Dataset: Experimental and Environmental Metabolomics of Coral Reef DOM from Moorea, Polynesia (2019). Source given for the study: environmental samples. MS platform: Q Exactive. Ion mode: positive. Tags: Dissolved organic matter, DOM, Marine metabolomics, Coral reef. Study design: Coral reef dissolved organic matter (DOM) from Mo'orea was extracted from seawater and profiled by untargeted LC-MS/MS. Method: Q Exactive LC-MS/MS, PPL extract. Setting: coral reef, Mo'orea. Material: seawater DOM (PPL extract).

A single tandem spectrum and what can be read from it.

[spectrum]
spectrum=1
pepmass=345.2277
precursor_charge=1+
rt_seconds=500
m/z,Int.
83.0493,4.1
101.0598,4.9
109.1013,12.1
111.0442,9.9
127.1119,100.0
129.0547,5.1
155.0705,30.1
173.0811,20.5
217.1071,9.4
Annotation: Tentative composition C18H33O6+. Estimated probability 0.84.
Peak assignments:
  217.1071 = C10H17O5+
  173.0811 = C8H13O4+
  155.0705 = C8H11O3+
  127.1119 = C8H15O+
  111.0442 = C6H7O2+
  109.1013 = C8H13+
  101.0598 = C5H9O2+
  83.0493 = C5H7O+
